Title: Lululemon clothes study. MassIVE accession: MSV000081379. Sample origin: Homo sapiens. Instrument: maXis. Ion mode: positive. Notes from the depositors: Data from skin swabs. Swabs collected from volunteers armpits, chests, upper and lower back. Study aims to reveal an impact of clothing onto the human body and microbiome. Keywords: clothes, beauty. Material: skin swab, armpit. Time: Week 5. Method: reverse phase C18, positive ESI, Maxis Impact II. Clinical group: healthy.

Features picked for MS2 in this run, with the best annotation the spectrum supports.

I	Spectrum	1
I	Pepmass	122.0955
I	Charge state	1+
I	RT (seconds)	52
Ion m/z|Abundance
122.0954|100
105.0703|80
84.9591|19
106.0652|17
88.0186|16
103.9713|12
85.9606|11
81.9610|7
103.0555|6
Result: Likely formula C8H11N ([M+H]+, ion C8H12N+). (p = 0.98).
Possible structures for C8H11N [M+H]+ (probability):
Phenethylamine, NCCc1ccccc1 0.34
Phenylethylamine, CC(N)c1ccccc1 0.05
2-methyl-6-methylidenecyclohexa-2,4-dien-1-amine, C=C1C=CC=C(C)C1N 0.04
not listed 0.57
Peaks:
122.0954 C8H12N+ (precursor)
106.0652 C7H8N+ (CH4 lost)
105.0703 C8H9+ (NH3 lost)

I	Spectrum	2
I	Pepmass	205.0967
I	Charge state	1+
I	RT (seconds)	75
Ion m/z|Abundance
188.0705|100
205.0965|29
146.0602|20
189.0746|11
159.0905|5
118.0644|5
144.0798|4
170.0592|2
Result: Putatively Tryptophan (C11H12N2O2, [M+H]+): c1[nH]c2ccccc2c1CC(N)C(=O)O Could also be O=C(O)CNCc1c[nH]c2ccccc12. Class: Organoheterocyclic compounds / Indoles and derivatives.
Peaks:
205.0965 C11H13N2O2+ (precursor)
188.0705 C11H10NO2+ (NH3 lost)
170.0592 C11H8NO+ (H2O + NH3 lost)
159.0905 C10H11N2+ (CH2O2 lost)
146.0602 C9H8NO+ (C2H5NO lost)
144.0798 C10H10N+ (CH3NO2 lost)
118.0644 C8H8N+ (C3H5NO2 lost)

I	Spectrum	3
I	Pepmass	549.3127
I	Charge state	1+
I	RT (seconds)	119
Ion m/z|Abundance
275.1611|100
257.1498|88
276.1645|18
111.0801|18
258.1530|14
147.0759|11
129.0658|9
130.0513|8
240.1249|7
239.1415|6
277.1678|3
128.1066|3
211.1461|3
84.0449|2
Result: Ion formula C24H45N4O10+; adduct and structure open. Likely class: Carboxylic acids and derivatives. (p = 0.96).
Peaks:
257.1498 C12H21N2O4+
240.1249 C12H18NO4+
147.0759 C5H11N2O3+
130.0513 C5H8NO3+
129.0658 C5H9N2O2+
111.0801 C7H11O+

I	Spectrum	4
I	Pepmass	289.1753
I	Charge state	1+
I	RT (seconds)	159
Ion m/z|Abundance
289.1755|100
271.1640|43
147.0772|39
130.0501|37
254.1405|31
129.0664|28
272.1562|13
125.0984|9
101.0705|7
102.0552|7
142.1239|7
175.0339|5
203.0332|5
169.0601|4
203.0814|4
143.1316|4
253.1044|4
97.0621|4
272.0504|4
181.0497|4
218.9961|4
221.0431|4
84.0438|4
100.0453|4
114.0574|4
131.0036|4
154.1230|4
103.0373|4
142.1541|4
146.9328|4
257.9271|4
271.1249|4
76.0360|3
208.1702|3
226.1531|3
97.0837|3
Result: Likely formula C13H24N2O5 ([M+H]+, ion C13H25N2O5+). Likely class: Carboxylic acids and derivatives. (p = 0.94).
Possible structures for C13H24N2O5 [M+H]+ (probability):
5-amino-2-(3-hydroxyoctanoylamino)-5-oxopentanoic acid, CCCCCC(O)CC(=O)NC(CCC(N)=O)C(=O)O (in silico) 0.18
CCCCC(C)(O)CC(=O)NC(CCC(N)=O)C(=O)O 0.06
not listed 0.76
Peaks:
289.1755 C13H25N2O5+ (precursor)
271.1640 C13H23N2O4+ (H2O lost)
254.1405 C13H20NO4+ (H2O + NH3 lost)
175.0339 C5H7N2O5+
154.1230 C9H16NO+
147.0772 C5H11N2O3+
142.1239 C8H16NO+
130.0501 C5H8NO3+
129.0664 C5H9N2O2+
103.0373 C4H7O3+
102.0552 C4H8NO2+
101.0705 C4H9N2O+
84.0438 C4H6NO+

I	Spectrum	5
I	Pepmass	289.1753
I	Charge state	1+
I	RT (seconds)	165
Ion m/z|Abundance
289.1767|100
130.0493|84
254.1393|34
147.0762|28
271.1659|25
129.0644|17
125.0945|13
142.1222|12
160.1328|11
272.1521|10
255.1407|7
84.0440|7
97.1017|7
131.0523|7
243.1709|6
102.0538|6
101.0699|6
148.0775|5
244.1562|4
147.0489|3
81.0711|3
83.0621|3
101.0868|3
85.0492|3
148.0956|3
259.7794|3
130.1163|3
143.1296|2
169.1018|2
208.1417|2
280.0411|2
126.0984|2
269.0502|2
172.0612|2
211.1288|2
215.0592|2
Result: Likely formula C13H24N2O5 ([M+H]+, ion C13H25N2O5+). Likely class: Carboxylic acids and derivatives. (p = 0.98).
Possible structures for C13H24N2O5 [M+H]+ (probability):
5-amino-2-(3-hydroxyoctanoylamino)-5-oxopentanoic acid, CCCCCC(O)CC(=O)NC(CCC(N)=O)C(=O)O (in silico) 0.18
CCCCC(C)(O)CC(=O)NC(CCC(N)=O)C(=O)O 0.06
not listed 0.76
Peaks:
289.1767 C13H25N2O5+ (precursor)
272.1521 C13H22NO5+ (NH3 lost)
271.1659 C13H23N2O4+ (H2O lost)
254.1393 C13H20NO4+ (H2O + NH3 lost)
244.1562 C12H22NO4+ (CH3NO lost)
243.1709 C12H23N2O3+ (CH2O2 lost)
160.1328 C8H18NO2+
147.0762 C5H11N2O3+
142.1222 C8H16NO+
130.0493 C5H8NO3+
129.0644 C5H9N2O2+
125.0945 C8H13O+
102.0538 C4H8NO2+
101.0699 C4H9N2O+
97.1017 C7H13+
84.0440 C4H6NO+

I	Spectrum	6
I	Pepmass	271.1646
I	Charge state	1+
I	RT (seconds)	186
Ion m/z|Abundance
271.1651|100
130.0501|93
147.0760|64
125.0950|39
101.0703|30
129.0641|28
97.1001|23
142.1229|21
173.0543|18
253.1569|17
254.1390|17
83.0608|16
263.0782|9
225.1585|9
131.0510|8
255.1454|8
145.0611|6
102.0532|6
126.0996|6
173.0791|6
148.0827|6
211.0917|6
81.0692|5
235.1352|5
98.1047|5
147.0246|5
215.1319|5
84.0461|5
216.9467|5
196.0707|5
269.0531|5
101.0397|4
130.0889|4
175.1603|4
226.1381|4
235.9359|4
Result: Ion formula C13H23N2O4+; adduct and structure open. Likely class: Carboxylic acids and derivatives. (p = 1.00).
Peaks:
271.1651 C13H23N2O4+ (precursor)
254.1390 C13H20NO4+ (NH3 lost)
253.1569 C13H21N2O3+ (H2O lost)
225.1585 C12H21N2O2+ (CH2O2 lost)
173.0791 C8H13O4+ (C5H10N2 lost)
173.0543 C6H9N2O4+ (C7H14 lost)
147.0760 C5H11N2O3+
145.0611 C5H9N2O3+
142.1229 C8H16NO+
130.0501 C5H8NO3+
129.0641 C5H9N2O2+
125.0950 C8H13O+
102.0532 C4H8NO2+
101.0703 C4H9N2O+
101.0397 C8H5+
97.1001 C7H13+
84.0461 C4H6NO+
83.0608 C4H7N2+
81.0692 C6H9+

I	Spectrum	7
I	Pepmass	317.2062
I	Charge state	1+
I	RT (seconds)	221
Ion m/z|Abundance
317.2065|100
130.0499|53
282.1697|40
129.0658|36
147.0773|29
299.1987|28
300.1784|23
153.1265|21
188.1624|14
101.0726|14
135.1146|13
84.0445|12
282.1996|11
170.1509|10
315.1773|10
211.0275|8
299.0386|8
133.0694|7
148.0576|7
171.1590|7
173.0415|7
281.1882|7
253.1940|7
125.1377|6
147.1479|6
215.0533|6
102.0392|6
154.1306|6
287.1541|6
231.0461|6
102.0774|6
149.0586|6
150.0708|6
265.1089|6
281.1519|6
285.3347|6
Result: Likely formula C15H28N2O5 ([M+H]+, ion C15H29N2O5+). Likely class: Carboxylic acids and derivatives. (p = 0.94).
Possible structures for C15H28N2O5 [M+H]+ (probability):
3-hydroxydecanoyl glutamine, CCCCCCCC(O)CC(=O)NC(CCC(N)=O)C(=O)O (in silico) 0.09
NC(=O)CCC(NC(=O)CCCCCCCCCO)C(=O)O (in silico) 0.04
not listed 0.87
Peaks:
317.2065 C15H29N2O5+ (precursor)
300.1784 C15H26NO5+ (NH3 lost)
299.1987 C15H27N2O4+ (H2O lost)
282.1697 C15H24NO4+ (H2O + NH3 lost)
281.1882 C15H25N2O3+ (2 H2O lost)
253.1940 C14H25N2O2+ (CH2O2 + H2O lost)
188.1624 C10H22NO2+
153.1265 C10H17O+
149.0586 C9H9O2+
147.1479 C7H19N2O+
147.0773 C5H11N2O3+
135.1146 C5H15N2O2+
130.0499 C5H8NO3+
129.0658 C5H9N2O2+
101.0726 C4H9N2O+
84.0445 C4H6NO+

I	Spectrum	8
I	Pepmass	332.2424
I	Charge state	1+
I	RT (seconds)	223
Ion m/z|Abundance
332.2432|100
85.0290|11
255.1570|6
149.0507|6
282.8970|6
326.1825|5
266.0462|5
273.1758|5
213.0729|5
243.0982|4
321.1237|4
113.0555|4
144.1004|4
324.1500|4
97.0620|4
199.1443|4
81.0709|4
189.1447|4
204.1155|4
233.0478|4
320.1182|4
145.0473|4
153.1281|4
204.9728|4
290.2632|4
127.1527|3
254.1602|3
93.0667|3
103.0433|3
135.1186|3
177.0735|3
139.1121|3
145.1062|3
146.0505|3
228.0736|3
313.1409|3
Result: Fragments are those of a acylcarnitine. Mass fits CAR 10:0;O, C17H33NO5, as [M+H]+. The places of the oxygens and of any double bond are not determined.
Peaks:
332.2432 C17H34NO5+ (precursor)
255.1570 C14H23O4+ (C3H11NO lost)
153.1281 C10H17O+
144.1004 C7H14NO2+
139.1121 C9H15O+
135.1186 C10H15+
85.0290 C4H5O2+
81.0709 C6H9+

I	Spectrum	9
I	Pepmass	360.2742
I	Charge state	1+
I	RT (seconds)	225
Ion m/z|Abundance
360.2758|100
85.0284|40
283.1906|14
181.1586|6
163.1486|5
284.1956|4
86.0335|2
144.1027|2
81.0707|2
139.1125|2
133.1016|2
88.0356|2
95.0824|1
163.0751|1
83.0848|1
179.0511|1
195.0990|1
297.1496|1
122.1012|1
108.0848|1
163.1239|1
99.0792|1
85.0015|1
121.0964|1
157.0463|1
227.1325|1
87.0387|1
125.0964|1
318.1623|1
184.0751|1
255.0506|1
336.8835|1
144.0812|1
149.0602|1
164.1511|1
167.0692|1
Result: Level 3: CAR 12:0;O | C19H37NO5 | [M+H]+. The places of the oxygens and of any double bond are not determined.
Peaks:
360.2758 C19H38NO5+ (precursor)
283.1906 C16H27O4+ (C3H11NO lost)
181.1586 C12H21O+
163.1486 C12H19+
144.1027 C7H14NO2+
139.1125 C9H15O+
133.1016 C10H13+
85.0284 C4H5O2+
81.0707 C6H9+

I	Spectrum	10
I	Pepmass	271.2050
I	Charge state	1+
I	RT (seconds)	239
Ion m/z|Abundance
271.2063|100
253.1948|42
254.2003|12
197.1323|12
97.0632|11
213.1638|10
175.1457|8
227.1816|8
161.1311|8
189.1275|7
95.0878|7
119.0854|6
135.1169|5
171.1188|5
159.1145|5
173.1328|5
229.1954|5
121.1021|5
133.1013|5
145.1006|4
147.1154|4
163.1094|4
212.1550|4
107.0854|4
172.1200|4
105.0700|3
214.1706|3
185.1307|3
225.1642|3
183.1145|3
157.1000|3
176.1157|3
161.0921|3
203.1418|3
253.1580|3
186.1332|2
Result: Ion formula C19H27O+; adduct and structure open. Likely class: Steroids and steroid derivatives. (p = 1.00).
Peaks:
271.2063 C19H27O+ (precursor)
253.1948 C19H25+ (H2O lost)
229.1954 C17H25+ (C2H2O lost)
227.1816 C17H23+ (C2H4O lost)
225.1642 C17H21+ (C2H6O lost)
213.1638 C16H21+ (C3H6O lost)
203.1418 C14H19O+ (C5H8 lost)
197.1323 C15H17+ (C4H10O lost)
189.1275 C13H17O+ (C6H10 lost)
185.1307 C14H17+ (C5H10O lost)
173.1328 C13H17+ (C6H10O lost)
171.1188 C13H15+
161.1311 C12H17+
157.1000 C12H13+
147.1154 C11H15+
145.1006 C11H13+
135.1169 C10H15+
133.1013 C10H13+
121.1021 C9H13+
119.0854 C9H11+
107.0854 C8H11+
105.0700 C8H9+
97.0632 C6H9O+

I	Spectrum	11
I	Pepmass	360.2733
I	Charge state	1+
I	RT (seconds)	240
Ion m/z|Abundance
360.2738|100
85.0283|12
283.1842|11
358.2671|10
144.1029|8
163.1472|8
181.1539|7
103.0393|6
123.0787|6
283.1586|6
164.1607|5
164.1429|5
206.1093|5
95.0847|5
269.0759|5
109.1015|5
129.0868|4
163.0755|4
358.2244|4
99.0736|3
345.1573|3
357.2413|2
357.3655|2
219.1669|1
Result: Fragments are those of a acylcarnitine. Mass fits CAR 12:0;O, C19H37NO5, as [M+H]+. Only the carbons, unsaturation and extra oxygens of the chain are known.
Peaks:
360.2738 C19H38NO5+ (precursor)
164.1429 C11H18N+
163.1472 C12H19+
163.0755 C10H11O2+
144.1029 C7H14NO2+
123.0787 C8H11O+
109.1015 C8H13+
103.0393 C4H7O3+
95.0847 C7H11+
85.0283 C4H5O2+

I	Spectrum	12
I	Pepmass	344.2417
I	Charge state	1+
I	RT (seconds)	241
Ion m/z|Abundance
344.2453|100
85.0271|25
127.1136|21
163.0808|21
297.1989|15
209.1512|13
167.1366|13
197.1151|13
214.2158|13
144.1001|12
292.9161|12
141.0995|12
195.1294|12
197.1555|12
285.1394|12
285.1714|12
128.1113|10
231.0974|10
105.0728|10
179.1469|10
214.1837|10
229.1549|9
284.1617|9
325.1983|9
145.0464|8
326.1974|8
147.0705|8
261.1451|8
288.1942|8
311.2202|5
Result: acylcarnitine; CAR 11:1;O; C18H33NO5; [M+H]+.
Peaks:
344.2453 C18H34NO5+ (precursor)
285.1714 C15H25O5+ (C3H9N lost)
214.2158 C13H28NO+
197.1555 C12H21O2+
197.1151 C11H17O3+
144.1001 C7H14NO2+
127.1136 C8H15O+
85.0271 C4H5O2+

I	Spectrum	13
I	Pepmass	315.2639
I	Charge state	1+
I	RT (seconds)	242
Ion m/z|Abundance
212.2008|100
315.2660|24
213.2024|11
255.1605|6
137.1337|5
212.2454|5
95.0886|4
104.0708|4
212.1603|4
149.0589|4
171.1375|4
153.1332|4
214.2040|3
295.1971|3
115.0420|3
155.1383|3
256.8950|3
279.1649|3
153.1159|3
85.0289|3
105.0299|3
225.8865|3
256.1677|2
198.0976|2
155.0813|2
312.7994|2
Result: Ion formula C17H35N2O3+; adduct and structure open. (p = 0.99).
Possible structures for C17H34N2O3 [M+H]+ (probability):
2-[3-(decanoylamino)propyl-dimethylazaniumyl]acetate, CCCCCCCCCC(=O)NCCC[N+](C)(C)CC(=O)[O-] 0.53
not listed 0.47
Peaks:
315.2660 C17H35N2O3+ (precursor)
212.2008 C13H26NO+
137.1337 C10H17+
104.0708 C4H10NO2+

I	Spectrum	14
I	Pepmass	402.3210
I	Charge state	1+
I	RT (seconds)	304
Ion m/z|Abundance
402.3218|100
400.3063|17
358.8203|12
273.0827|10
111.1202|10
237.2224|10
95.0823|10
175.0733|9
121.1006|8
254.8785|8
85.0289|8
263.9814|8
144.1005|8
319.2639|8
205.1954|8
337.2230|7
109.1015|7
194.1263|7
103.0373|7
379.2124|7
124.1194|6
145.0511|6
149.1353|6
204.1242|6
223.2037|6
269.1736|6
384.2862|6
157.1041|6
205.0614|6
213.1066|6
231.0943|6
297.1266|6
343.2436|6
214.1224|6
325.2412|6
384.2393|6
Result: Fragments are those of a acylcarnitine. Mass fits CAR 15:0;O, C22H43NO5, as [M+H]+.
Peaks:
402.3218 C22H44NO5+ (precursor)
325.2412 C19H33O4+ (C3H11NO lost)
319.2639 C21H35O2+ (CH9NO3 lost)
237.2224 C16H29O+
223.2037 C15H27O+
205.1954 C15H25+
204.1242 C9H18NO4+
145.0511 C6H9O4+
144.1005 C7H14NO2+
121.1006 C9H13+
109.1015 C8H13+
103.0373 C4H7O3+
85.0289 C4H5O2+

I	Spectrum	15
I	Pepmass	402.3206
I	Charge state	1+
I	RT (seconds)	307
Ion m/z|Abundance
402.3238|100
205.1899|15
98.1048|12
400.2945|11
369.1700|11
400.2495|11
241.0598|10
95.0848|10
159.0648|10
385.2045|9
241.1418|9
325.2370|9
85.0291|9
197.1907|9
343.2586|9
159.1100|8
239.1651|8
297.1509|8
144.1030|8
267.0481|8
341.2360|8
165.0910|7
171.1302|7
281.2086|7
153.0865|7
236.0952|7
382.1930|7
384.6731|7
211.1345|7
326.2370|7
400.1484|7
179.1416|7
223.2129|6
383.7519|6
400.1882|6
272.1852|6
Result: Fragments are those of a acylcarnitine. Mass fits CAR 15:0;O, C22H43NO5, as [M+H]+.
Peaks:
402.3238 C22H44NO5+ (precursor)
325.2370 C19H33O4+ (C3H11NO lost)
272.1852 C14H26NO4+
211.1345 C12H19O3+
197.1907 C13H25O+
179.1416 C12H19O+
165.0910 C10H13O2+
159.0648 C7H11O4+
144.1030 C7H14NO2+
95.0848 C7H11+
85.0291 C4H5O2+

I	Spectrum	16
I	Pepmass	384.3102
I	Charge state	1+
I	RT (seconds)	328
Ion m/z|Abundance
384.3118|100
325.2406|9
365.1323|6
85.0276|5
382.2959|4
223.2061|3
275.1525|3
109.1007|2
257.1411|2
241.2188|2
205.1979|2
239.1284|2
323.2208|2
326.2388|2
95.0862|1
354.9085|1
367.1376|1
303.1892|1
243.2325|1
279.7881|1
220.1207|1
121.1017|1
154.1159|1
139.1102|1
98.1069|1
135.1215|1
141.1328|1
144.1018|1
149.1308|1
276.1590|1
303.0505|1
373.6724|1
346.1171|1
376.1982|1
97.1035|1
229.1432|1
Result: Level 3: CAR 15:1 | C22H41NO4 | [M+H]+.
Peaks:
384.3118 C22H42NO4+ (precursor)
325.2406 C19H33O4+ (C3H9N lost)
243.2325 C15H31O2+
241.2188 C15H29O2+
229.1432 C12H21O4+
223.2061 C15H27O+
149.1308 C11H17+
144.1018 C7H14NO2+
139.1102 C9H15O+
121.1017 C9H13+
109.1007 C8H13+
95.0862 C7H11+
85.0276 C4H5O2+

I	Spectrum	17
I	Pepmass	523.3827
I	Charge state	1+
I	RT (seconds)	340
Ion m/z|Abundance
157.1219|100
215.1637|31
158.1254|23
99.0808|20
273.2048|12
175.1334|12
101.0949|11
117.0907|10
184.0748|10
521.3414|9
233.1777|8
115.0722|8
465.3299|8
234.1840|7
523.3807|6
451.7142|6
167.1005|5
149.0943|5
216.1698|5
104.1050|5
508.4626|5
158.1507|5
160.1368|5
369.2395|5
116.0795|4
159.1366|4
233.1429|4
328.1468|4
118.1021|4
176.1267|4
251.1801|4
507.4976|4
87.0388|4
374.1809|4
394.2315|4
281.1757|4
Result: Likely formula C27H54O9 ([M+H]+, ion C27H55O9+). Likely class: Organooxygen compounds. (p = 0.91).
Possible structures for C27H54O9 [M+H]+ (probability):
C=CCOCC(C)OCC(C)OCC(C)OCC(C)OCC(C)OCC(C)OCC(C)OCC(C)O (in silico) 0.14
C=CCOC(C)COC(C)COC(C)COC(C)COC(C)COC(C)COC(C)COC(C)CO (in silico) 0.04
not listed 0.82
Peaks:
523.3807 C27H55O9+ (precursor)
273.2048 C15H29O4+
251.1801 C19H23+
233.1777 C12H25O4+
215.1637 C12H23O3+
175.1334 C9H19O3+
159.1366 C9H19O2+
157.1219 C9H17O2+
149.0943 C10H13O+
117.0907 C6H13O2+
101.0949 C6H13O+
99.0808 C6H11O+

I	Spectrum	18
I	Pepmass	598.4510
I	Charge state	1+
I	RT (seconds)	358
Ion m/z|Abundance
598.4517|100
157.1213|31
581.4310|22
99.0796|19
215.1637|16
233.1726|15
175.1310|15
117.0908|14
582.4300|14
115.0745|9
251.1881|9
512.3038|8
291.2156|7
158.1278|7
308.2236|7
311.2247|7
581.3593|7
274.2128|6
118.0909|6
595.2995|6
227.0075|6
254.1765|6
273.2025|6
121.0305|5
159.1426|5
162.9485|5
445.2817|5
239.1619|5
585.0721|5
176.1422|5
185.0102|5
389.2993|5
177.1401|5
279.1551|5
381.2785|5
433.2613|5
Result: Ion formula C30H64NO10+; adduct and structure open. Another ion of the same compound would help confirm this. (p = 0.94).
Peaks:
598.4517 C30H64NO10+ (precursor)
581.4310 C30H61O10+ (NH3 lost)
308.2236 C18H30NO3+
291.2156 C15H31O5+
254.1765 C14H24NO3+
239.1619 C14H23O3+
233.1726 C12H25O4+
215.1637 C12H23O3+
176.1422 C12H18N+
175.1310 C9H19O3+
157.1213 C9H17O2+
117.0908 C6H13O2+
115.0745 C6H11O2+
99.0796 C6H11O+
